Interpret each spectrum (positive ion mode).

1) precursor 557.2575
very strong	557.2557 [precursor]
strong	203.0528 [C6H12NaO6+]; 377.1923 [C19H30NaO6+]
medium	137.0596 [C8H9O2+]
weak	68.0653; 93.9636; 100.8798; 115.1208; 142.1866; 163.0744; 175.0748 [C11H11O2+]; 413.4431
Interpretation: Ion C25H42NaO12+, likely [M+Na]+ of C25H42O12; structure open. Estimated probability 0.95. RT 3.8 min.
Possible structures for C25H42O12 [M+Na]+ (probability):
0.36 CC1=C(C=CC(C)OC2OC(CO)C(O)C(O)C2O)C(C)(C)CC(OC2OC(CO)C(O)C(O)C2O)C1
0.64 none of these

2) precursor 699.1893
very strong	699.1880 [precursor]
strong	361.0882 [C16H18NaO8+]; 681.1777 [C32H34NaO15+ (H2O lost)]
medium	343.0796 [C16H16NaO7+]; 479.1324; 525.1373; 653.1801
weak	84.8669; 146.8915; 158.9298; 191.1423 [C13H19O+]; 197.0413 [C7H10NaO5+]; 411.0337; 451.3444; 462.2620; 507.1234; 546.5969; 596.6846
Interpretation: Ion formula C32H36NaO16+; adduct and structure open. Likely class: Organooxygen compounds. Estimated probability 0.98. RT 3.9 min.

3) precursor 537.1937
very strong	178.0496 [C9H8NO3+]; 322.0920; 340.1024 [C15H18NO8+]
strong	196.0606 [C9H10NO4+]; 304.0812
medium	85.0290 [C4H5O2+]; 97.0286 [C5H5O2+]; 109.0288 [C6H5O2+]; 127.0391 [C6H7O3+]; 137.0596 [C8H9O2+]; 151.0383 [C8H7O3+]; 163.0756 [C10H11O2+]; 205.0854 [C12H13O3+]; 357.1358; 364.7956; 375.1419 [C15H23N2O9+]; 484.1438 [C21H26NO12+ (2 H2O + NH3 lost)]
weak	241.0434
Interpretation: Ion C21H33N2O14+, likely [M+NH4]+ of C21H29NO14; structure open. Estimated probability 0.94. RT 4.2 min.

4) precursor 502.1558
very strong	178.0497 [C9H8NO3+]; 322.0917 [C15H16NO7+]
strong	100.1124 [C6H14N+]; 127.0392 [C6H7O3+]; 304.0815 [C15H14NO6+]; 340.1029 [C15H18NO8+]
medium	85.0289 [C4H5O2+]; 160.0396 [C9H6NO2+]; 196.0603 [C9H10NO4+]; 220.0600 [C11H10NO4+]; 286.0717; 484.1486; 484.2481; 502.1589 [precursor]
weak	81.0340; 334.7808; 334.8173; 466.1408
Interpretation: Ion formula C21H28NO13+; adduct and structure open. Estimated probability 0.96. RT 4.2 min.

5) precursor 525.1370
very strong	525.1370 [precursor]
strong	361.0894 [C16H18NaO8+]; 507.1277 [C25H24NaO10+ (H2O lost)]
medium	215.0521 [C7H12NaO6+]; 351.0833 [C18H16NaO6+]; 479.1299 [C24H24NaO9+ (CH2O2 lost)]
weak	79.0187 [C5H3O+]; 142.8952; 197.0408; 296.7327; 314.1088; 330.8226; 332.1206; 343.0795 [C16H16NaO7+]; 463.2666; 464.1800; 507.2567
Interpretation: Ion C25H26NaO11+, likely [M+Na]+ of C25H26O11; structure open. Likely class: Organooxygen compounds. Estimated probability 0.95. RT 4.3 min.

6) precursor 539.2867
very strong	86.0969 [C5H12N+]; 468.2128 [C25H30N3O6+ (C4H9N lost)]
strong	72.0814 [C4H10N+]; 174.1274 [C12H16N+]; 204.1379 [C13H18NO+]; 218.1411 [C13H18N2O+•]; 219.1486 [C13H19N2O+]; 243.1489 [C15H19N2O+]; 245.1285 [C14H17N2O2+]; 259.1440 [C15H19N2O2+]; 275.1387 [C15H19N2O3+]; 295.1655 [C15H23N2O4+]; 383.1962 [C22H27N2O4+]; 522.2602 [C29H36N3O6+ (NH3 lost)]
medium	146.0600 [C9H8NO+]; 164.0701 [C9H10NO2+]; 182.0815 [C9H12NO3+]; 539.2885 [precursor]
Interpretation: Ion C29H39N4O6+, likely [M+H]+ of C29H38N4O6; structure open. Estimated probability 0.98. RT 4.4 min.
Possible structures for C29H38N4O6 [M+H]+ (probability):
0.10 CCC(C)C1NC(=O)C(NC(=O)C(N)C(C)C)C(c2ccccc2)Oc2ccc(cc2)CC(C(=O)O)NC1=O (in silico)
0.03 CC(C)CC1NC(=O)C(NC(=O)C(N)C(C)C)C(c2ccccc2)Oc2ccc(cc2)CC(C(=O)O)NC1=O (in silico)
0.87 none of these

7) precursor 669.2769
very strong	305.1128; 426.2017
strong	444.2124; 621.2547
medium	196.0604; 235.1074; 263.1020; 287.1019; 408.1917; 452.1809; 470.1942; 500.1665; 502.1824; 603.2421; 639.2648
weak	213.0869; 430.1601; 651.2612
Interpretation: Unassigned. RT 4.5 min.

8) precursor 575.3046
very strong	413.2504 [C20H38NaO7+]; 575.3030 [precursor]
strong	211.1303 [C10H20NaO3+]
medium	225.1098 [C10H18NaO4+]; 387.1625 [C16H28NaO9+]; 545.2747
weak	351.2498; 395.2405; 408.1906; 438.2008
Interpretation: Ion C26H48NaO12+, likely [M+Na]+ of C26H48O12; structure open. Likely class: Fatty Acyls. Estimated probability 0.98. RT 4.5 min.

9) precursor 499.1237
very strong	279.0648 [C17H11O4+]
strong	253.0854 [C16H13O3+]; 297.0753 [C17H13O5+]
medium	235.0748 [C16H11O2+]; 481.1087
weak	111.0443; 203.0525; 207.0811; 233.0603; 261.0545; 275.1989; 334.8354; 334.8684; 337.1614
Interpretation: Ion formula C25H23O11+; adduct and structure open. Estimated probability 0.99. RT 4.7 min.

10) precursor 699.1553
very strong	451.1017 [C24H19O9+]
strong	85.0288 [C4H5O2+]; 127.0389 [C6H7O3+]; 287.0546 [C15H11O6+]
medium	99.0444 [C5H7O2+]; 105.0184 [C3H5O4+]; 109.0289 [C6H5O2+]; 145.0495 [C6H9O4+]; 159.0286 [C6H7O5+]; 433.0908 [C24H17O8+]
weak	55.0186; 69.0341; 73.0289; 87.0082; 97.0287; 147.0289; 165.0550; 231.0488
Interpretation: Ion C33H31O17+, likely [M+H]+ of C33H30O17; structure open. Estimated probability 0.95. RT 4.8 min.

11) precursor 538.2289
very strong	327.1219 [C19H19O5+]; 345.1326 [C19H21O6+]
strong	137.0595 [C8H9O2+]; 285.1115 [C17H17O4+]
medium	71.0496 [C4H7O+]; 85.0289 [C4H5O2+]; 129.0546 [C6H9O3+]; 163.0756 [C10H11O2+]; 164.0914 [C6H14NO4+]; 175.0754 [C11H11O2+]; 235.0966 [C13H15O4+]; 289.0686; 290.0712 [C7H16NO11+]; 334.8344; 334.8670; 341.1381 [C20H21O5+]; 357.1315; 523.9002
Interpretation: Ion C26H36NO11+, likely [M+NH4]+ of C26H32O11; structure open. Likely class: 2-arylbenzofuran flavonoids. Estimated probability 0.97. RT 4.9 min.

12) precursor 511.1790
very strong	467.1879 [C21H32NaO10+ (CO2 lost)]; 511.1777 [precursor]
strong	425.1762
medium	263.1244 [C13H20NaO4+]
weak	85.0465; 127.0387; 137.0596; 205.0826; 243.0479; 245.1139; 275.1974; 287.0371; 291.1200; 349.1601; 349.2377; 407.1619; 425.1205; 476.4010
Interpretation: Ion C22H32NaO12+, likely [M+Na]+ of C22H32O12; structure open. Estimated probability 0.95. RT 5.1 min.

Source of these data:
Species: Dryopteris
Instrument: Orbitrap Fusion
Material: leaf
Setting: botanical garden, adult live plants
Title: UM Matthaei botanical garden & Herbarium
